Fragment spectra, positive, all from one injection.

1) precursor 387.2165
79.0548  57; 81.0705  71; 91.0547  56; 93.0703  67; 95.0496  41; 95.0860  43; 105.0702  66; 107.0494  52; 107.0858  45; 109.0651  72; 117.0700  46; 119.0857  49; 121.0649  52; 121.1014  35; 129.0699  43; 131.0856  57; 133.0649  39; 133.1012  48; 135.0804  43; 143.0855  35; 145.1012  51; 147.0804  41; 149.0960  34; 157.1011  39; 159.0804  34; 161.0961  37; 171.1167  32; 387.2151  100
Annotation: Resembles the [M+H]+ spectrum of Canrenoic acid (CC12CCC(=O)C=C1C=CC1C2CCC2(C)C1CCC2(O)CCC(=O)O, m/z 359.2217); the precursor differs by +CO. Formula C23H30O5, [M+H]+. The formula is firmer than the structure. Retention 10.1 min.
Peaks:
  79.0548 C6H7+
  81.0705 C6H9+
  91.0547 C7H7+
  93.0703 C7H9+
  95.0496 C6H7O+
  95.0860 C7H11+
  105.0702 C8H9+
  107.0494 C7H7O+
  107.0858 C8H11+
  109.0651 C7H9O+
  117.0700 C9H9+
  119.0857 C9H11+
  121.0649 C8H9O+
  121.1014 C9H13+
  129.0699 C10H9+
  131.0856 C10H11+
  133.0649 C9H9O+
  133.1012 C10H13+
  135.0804 C9H11O+
  143.0855 C11H11+
  145.1012 C11H13+
  147.0804 C10H11O+
  149.0960 C10H13O+
  157.1011 C12H13+
  159.0804 C11H11O+
  161.0961 C11H13O+
  171.1167 C13H15+
  387.2151 precursor

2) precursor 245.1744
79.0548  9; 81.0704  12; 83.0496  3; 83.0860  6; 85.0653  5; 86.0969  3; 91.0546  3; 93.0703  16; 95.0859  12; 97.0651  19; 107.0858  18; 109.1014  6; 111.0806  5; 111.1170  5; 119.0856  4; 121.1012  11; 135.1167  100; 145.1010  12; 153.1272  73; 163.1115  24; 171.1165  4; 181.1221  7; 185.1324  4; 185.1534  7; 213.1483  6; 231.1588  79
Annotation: C13H25O4+; most likely C13H24O4 as [M+H]+. No structure assigned. Likely class: Fatty Acyls. (p = 0.99). Retention 10.1 min.
Chance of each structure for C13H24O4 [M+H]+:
  0.14 Dimethyl undecanedioate, COC(=O)CCCCCCCCCC(=O)OC
  0.04 12-methoxy-12-oxododecanoic acid, COC(=O)CCCCCCCCCCC(=O)O
  0.82 something else
Peaks:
  79.0548 C6H7+ loss of C7H18O4
  81.0704 C6H9+ loss of C7H16O4
  83.0860 C6H11+ loss of C7H14O4
  85.0653 C5H9O+ loss of C8H16O3
  93.0703 C7H9+ loss of C6H16O4
  95.0859 C7H11+ loss of C6H14O4
  97.0651 C6H9O+ loss of C7H16O3
  107.0858 C8H11+ loss of C5H14O4
  109.1014 C8H13+ loss of C5H12O4
  111.0806 C7H11O+ loss of C6H14O3
  111.1170 C8H15+ loss of C5H10O4
  121.1012 C9H13+ loss of C4H12O4
  135.1167 C10H15+ loss of C3H10O4
  145.1010 C11H13+ loss of C2H12O4
  153.1272 C10H17O+ loss of C3H8O3
  163.1115 C11H15O+ loss of C2H10O3
  181.1221 C11H17O2+ loss of C2H8O2
  185.1534 C11H21O2+ loss of C2H4O2
  213.1483 C12H21O3+ loss of CH4O
  231.1588 C12H23O4+ loss of CH2

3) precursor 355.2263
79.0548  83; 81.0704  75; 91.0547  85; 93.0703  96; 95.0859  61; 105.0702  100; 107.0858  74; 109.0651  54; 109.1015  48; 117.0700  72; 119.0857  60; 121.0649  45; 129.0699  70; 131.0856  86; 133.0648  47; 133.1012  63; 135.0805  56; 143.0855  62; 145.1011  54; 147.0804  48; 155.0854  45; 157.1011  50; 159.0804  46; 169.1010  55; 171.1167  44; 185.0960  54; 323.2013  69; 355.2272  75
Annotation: Composition C23H31O3+; not identified further. (p = 1.00). Retention 10.1 min.
Peaks:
  79.0548 C6H7+
  81.0704 C6H9+
  91.0547 C7H7+
  93.0703 C7H9+
  95.0859 C7H11+
  105.0702 C8H9+
  107.0858 C8H11+
  109.0651 C7H9O+
  109.1015 C8H13+
  117.0700 C9H9+
  119.0857 C9H11+
  121.0649 C8H9O+
  129.0699 C10H9+
  131.0856 C10H11+
  133.0648 C9H9O+
  133.1012 C10H13+
  135.0805 C9H11O+
  143.0855 C11H11+
  145.1011 C11H13+
  147.0804 C10H11O+
  155.0854 C12H11+
  157.1011 C12H13+ loss of C11H18O3
  159.0804 C11H11O+ loss of C12H20O2
  169.1010 C13H13+ loss of C10H18O3
  171.1167 C13H15+ loss of C10H16O3
  185.0960 C13H13O+ loss of C10H18O2
  323.2013 C22H27O2+ loss of CH4O
  355.2272 precursor

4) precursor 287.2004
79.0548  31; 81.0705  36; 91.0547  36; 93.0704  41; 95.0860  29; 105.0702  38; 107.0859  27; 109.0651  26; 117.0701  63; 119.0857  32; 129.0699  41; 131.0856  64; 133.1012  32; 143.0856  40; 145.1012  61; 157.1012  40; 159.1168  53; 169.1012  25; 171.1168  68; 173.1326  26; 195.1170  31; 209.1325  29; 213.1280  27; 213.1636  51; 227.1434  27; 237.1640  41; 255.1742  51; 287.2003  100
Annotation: Composition C19H27O2+; not identified further. (p = 1.00). Retention 10.1 min.
Peaks:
  79.0548 C6H7+
  81.0705 C6H9+
  91.0547 C7H7+ loss of C12H20O2
  93.0704 C7H9+ loss of C12H18O2
  95.0860 C7H11+ loss of C12H16O2
  105.0702 C8H9+ loss of C11H18O2
  107.0859 C8H11+ loss of C11H16O2
  109.0651 C7H9O+ loss of C12H18O
  117.0701 C9H9+ loss of C10H18O2
  119.0857 C9H11+ loss of C10H16O2
  129.0699 C10H9+ loss of C9H18O2
  131.0856 C10H11+ loss of C9H16O2
  133.1012 C10H13+ loss of C9H14O2
  143.0856 C11H11+ loss of C8H16O2
  145.1012 C11H13+ loss of C8H14O2
  157.1012 C12H13+ loss of C7H14O2
  159.1168 C12H15+ loss of C7H12O2
  169.1012 C13H13+ loss of C6H14O2
  171.1168 C13H15+ loss of C6H12O2
  173.1326 C13H17+ loss of C6H10O2
  209.1325 C16H17+ loss of C3H10O2
  213.1280 C15H17O+ loss of C4H10O
  213.1636 C16H21+ loss of C3H6O2
  227.1434 C16H19O+ loss of C3H8O
  237.1640 C18H21+ loss of CH6O2
  255.1742 C18H23O+ loss of CH4O
  287.2003 precursor

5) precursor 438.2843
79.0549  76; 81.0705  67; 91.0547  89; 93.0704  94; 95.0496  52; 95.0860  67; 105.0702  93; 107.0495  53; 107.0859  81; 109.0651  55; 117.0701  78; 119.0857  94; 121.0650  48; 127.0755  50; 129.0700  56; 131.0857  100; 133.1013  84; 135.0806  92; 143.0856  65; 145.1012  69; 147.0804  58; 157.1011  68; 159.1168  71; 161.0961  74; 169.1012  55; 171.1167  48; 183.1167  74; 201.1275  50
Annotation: C24H40NO6+; most likely C24H36O6 as [M+NH4]+. No structure assigned. (p = 0.95). Retention 10.2 min.
Peaks:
  79.0549 C6H7+
  81.0705 C6H9+
  91.0547 C7H7+
  93.0704 C7H9+
  95.0496 C6H7O+
  95.0860 C7H11+
  105.0702 C8H9+
  107.0495 C7H7O+
  107.0859 C8H11+
  109.0651 C7H9O+
  117.0701 C9H9+
  119.0857 C9H11+
  121.0650 C8H9O+
  127.0755 C7H11O2+
  129.0700 C10H9+
  131.0857 C10H11+
  133.1013 C10H13+
  135.0806 C9H11O+
  143.0856 C11H11+
  145.1012 C11H13+
  147.0804 C10H11O+
  157.1011 C12H13+
  159.1168 C12H15+
  161.0961 C11H13O+
  169.1012 C13H13+
  171.1167 C13H15+
  183.1167 C14H15+
  201.1275 C14H17O+

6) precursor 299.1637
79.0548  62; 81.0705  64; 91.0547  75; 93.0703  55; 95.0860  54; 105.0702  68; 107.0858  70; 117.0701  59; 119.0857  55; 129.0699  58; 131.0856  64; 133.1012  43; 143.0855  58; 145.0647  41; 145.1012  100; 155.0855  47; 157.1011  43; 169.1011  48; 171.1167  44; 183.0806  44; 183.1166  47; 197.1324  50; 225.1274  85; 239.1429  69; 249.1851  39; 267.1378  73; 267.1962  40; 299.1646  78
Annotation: Composition C19H23O3+; not identified further. (p = 1.00). Retention 10.2 min.
Peaks:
  79.0548 C6H7+
  81.0705 C6H9+
  91.0547 C7H7+
  93.0703 C7H9+
  95.0860 C7H11+
  105.0702 C8H9+ loss of C11H14O3
  107.0858 C8H11+ loss of C11H12O3
  117.0701 C9H9+ loss of C10H14O3
  119.0857 C9H11+ loss of C10H12O3
  129.0699 C10H9+ loss of C9H14O3
  131.0856 C10H11+ loss of C9H12O3
  133.1012 C10H13+ loss of C9H10O3
  143.0855 C11H11+ loss of C8H12O3
  145.0647 C10H9O+ loss of C9H14O2
  145.1012 C11H13+ loss of C8H10O3
  155.0855 C12H11+ loss of C7H12O3
  157.1011 C12H13+ loss of C7H10O3
  169.1011 C13H13+ loss of C6H10O3
  171.1167 C13H15+ loss of C6H8O3
  183.0806 C13H11O+ loss of C6H12O2
  183.1166 C14H15+ loss of C5H8O3
  197.1324 C15H17+ loss of C4H6O3
  225.1274 C16H17O+ loss of C3H6O2
  239.1429 C17H19O+ loss of C2H4O2
  267.1378 C18H19O2+ loss of CH4O
  299.1646 precursor

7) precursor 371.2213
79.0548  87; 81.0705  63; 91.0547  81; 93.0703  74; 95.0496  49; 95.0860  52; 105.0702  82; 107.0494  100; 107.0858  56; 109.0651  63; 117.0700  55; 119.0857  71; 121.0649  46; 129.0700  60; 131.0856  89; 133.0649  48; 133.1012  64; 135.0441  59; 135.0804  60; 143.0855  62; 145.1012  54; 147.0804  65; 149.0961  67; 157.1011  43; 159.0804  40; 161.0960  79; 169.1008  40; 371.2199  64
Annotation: Composition C23H31O4+; not identified further. (p = 1.00). Retention 10.2 min.
Peaks:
  79.0548 C6H7+
  81.0705 C6H9+
  91.0547 C7H7+
  93.0703 C7H9+
  95.0496 C6H7O+
  95.0860 C7H11+
  105.0702 C8H9+
  107.0494 C7H7O+
  107.0858 C8H11+
  109.0651 C7H9O+
  117.0700 C9H9+
  119.0857 C9H11+
  121.0649 C8H9O+
  129.0700 C10H9+
  131.0856 C10H11+
  133.0649 C9H9O+
  133.1012 C10H13+
  135.0441 C8H7O2+
  135.0804 C9H11O+
  143.0855 C11H11+
  145.1012 C11H13+
  147.0804 C10H11O+
  149.0961 C10H13O+
  157.1011 C12H13+
  159.0804 C11H11O+
  161.0960 C11H13O+
  169.1008 C13H13+
  371.2199 precursor

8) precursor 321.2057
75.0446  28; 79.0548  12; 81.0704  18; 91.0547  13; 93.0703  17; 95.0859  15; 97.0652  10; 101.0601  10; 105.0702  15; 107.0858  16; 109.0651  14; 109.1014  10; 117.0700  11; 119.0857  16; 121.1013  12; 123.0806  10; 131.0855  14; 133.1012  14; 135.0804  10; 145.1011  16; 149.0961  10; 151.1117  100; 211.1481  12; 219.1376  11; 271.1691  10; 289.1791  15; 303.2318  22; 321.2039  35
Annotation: Composition C19H29O4+; not identified further. (p = 1.00). Retention 10.2 min.
Peaks:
  75.0446 C3H7O2+
  79.0548 C6H7+
  81.0704 C6H9+
  91.0547 C7H7+
  93.0703 C7H9+
  95.0859 C7H11+
  97.0652 C6H9O+
  101.0601 C5H9O2+
  105.0702 C8H9+
  107.0858 C8H11+
  109.0651 C7H9O+
  109.1014 C8H13+
  117.0700 C9H9+
  119.0857 C9H11+
  121.1013 C9H13+
  123.0806 C8H11O+ loss of C11H18O3
  131.0855 C10H11+ loss of C9H18O4
  133.1012 C10H13+ loss of C9H16O4
  135.0804 C9H11O+ loss of C10H18O3
  145.1011 C11H13+ loss of C8H16O4
  149.0961 C10H13O+ loss of C9H16O3
  151.1117 C10H15O+ loss of C9H14O3
  211.1481 C16H19+ loss of C3H10O4
  219.1376 C14H19O2+ loss of C5H10O2
  271.1691 C18H23O2+ loss of CH6O2
  321.2039 precursor

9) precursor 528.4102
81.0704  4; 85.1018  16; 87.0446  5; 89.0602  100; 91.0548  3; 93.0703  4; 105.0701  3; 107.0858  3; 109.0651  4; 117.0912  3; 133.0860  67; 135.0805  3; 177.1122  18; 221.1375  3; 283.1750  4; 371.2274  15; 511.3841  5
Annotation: C26H58NO9+; most likely C26H54O9 as [M+NH4]+. No structure assigned. (p = 0.98). Retention 10.2 min.
Chance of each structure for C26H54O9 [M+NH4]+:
  0.46 CCCCCCCCCCOCCOCCOCCOCCOCCOCCOCCOCCO
  0.05 CC(C)CCCCCCCOCCOCCOCCOCCOCCOCCOCCOCCO
  0.49 something else
Peaks:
  85.1018 C6H13+
  87.0446 C4H7O2+
  89.0602 C4H9O2+
  133.0860 C6H13O3+
  177.1122 C8H17O4+
  371.2274 C16H35O9+ loss of C10H23N
  511.3841 C26H55O9+ loss of NH3

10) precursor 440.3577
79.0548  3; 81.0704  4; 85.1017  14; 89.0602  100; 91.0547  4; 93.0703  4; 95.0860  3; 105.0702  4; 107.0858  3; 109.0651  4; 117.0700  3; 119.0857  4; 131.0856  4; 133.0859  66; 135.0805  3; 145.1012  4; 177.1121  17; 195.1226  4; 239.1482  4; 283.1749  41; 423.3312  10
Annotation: C22H50NO7+; most likely C22H46O7 as [M+NH4]+. No structure assigned. Likely class: Organooxygen compounds. (p = 0.97). Retention 10.3 min.
Chance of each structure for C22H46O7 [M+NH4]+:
  0.44 CCCCCCCCCCOCCOCCOCCOCCOCCOCCO
  0.05 CC(C)CCCCCCCOCCOCCOCCOCCOCCOCCO
  0.51 something else
Peaks:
  85.1017 C6H13+
  89.0602 C4H9O2+
  109.0651 C7H9O+
  131.0856 C10H11+
  133.0859 C6H13O3+
  177.1121 C8H17O4+
  195.1226 C8H19O5+
  239.1482 C10H23O6+
  283.1749 C12H27O7+ loss of C10H23N
  423.3312 C22H47O7+ loss of NH3

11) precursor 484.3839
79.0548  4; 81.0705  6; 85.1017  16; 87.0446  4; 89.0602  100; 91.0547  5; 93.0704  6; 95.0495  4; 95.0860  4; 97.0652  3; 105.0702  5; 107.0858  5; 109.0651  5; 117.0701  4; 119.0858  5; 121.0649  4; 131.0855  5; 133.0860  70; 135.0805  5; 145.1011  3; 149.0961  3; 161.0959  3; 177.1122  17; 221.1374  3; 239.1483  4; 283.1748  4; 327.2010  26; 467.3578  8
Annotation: C24H54NO8+; most likely C24H50O8 as [M+NH4]+. No structure assigned. (p = 0.97). Retention 10.3 min.
Chance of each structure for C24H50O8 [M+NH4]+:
  0.50 CCCCCCCCCCOCCOCCOCCOCCOCCOCCOCCO
  0.50 something else
Peaks:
  79.0548 C6H7+
  81.0705 C6H9+
  85.1017 C6H13+
  89.0602 C4H9O2+
  91.0547 C7H7+
  93.0704 C7H9+
  95.0860 C7H11+
  105.0702 C8H9+
  107.0858 C8H11+
  109.0651 C7H9O+
  119.0858 C9H11+
  131.0855 C10H11+
  133.0860 C6H13O3+
  135.0805 C9H11O+
  177.1122 C8H17O4+
  283.1748 C12H27O7+
  327.2010 C14H31O8+ loss of C10H23N
  467.3578 C24H51O8+ loss of NH3

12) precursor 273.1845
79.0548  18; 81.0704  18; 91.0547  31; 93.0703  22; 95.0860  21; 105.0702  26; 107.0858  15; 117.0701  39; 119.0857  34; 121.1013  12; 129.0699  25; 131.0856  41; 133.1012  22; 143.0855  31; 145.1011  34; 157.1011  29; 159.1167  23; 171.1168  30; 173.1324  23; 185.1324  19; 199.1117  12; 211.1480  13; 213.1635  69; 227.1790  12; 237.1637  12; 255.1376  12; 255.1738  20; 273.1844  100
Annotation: Composition C18H25O2+; not identified further. (p = 1.00). Retention 10.3 min.
Peaks:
  79.0548 C6H7+ loss of C12H18O2
  81.0704 C6H9+ loss of C12H16O2
  91.0547 C7H7+ loss of C11H18O2
  93.0703 C7H9+ loss of C11H16O2
  95.0860 C7H11+ loss of C11H14O2
  105.0702 C8H9+ loss of C10H16O2
  107.0858 C8H11+ loss of C10H14O2
  117.0701 C9H9+ loss of C9H16O2
  119.0857 C9H11+ loss of C9H14O2
  121.1013 C9H13+ loss of C9H12O2
  129.0699 C10H9+ loss of C8H16O2
  131.0856 C10H11+ loss of C8H14O2
  133.1012 C10H13+ loss of C8H12O2
  143.0855 C11H11+ loss of C7H14O2
  145.1011 C11H13+ loss of C7H12O2
  157.1011 C12H13+ loss of C6H12O2
  159.1167 C12H15+ loss of C6H10O2
  171.1168 C13H15+ loss of C5H10O2
  173.1324 C13H17+ loss of C5H8O2
  185.1324 C14H17+ loss of C4H8O2
  199.1117 C14H15O+ loss of C4H10O
  211.1480 C16H19+ loss of C2H6O2
  213.1635 C16H21+ loss of C2H4O2
  227.1790 C17H23+ loss of CH2O2
  237.1637 C18H21+ loss of 2 H2O
  255.1738 C18H23O+ loss of H2O
  273.1844 precursor

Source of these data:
Source given for the study: environmental samples
Instrument: Q Exactive
Extract: PPL solid-phase extraction
Material: seawater dissolved organic matter
Title: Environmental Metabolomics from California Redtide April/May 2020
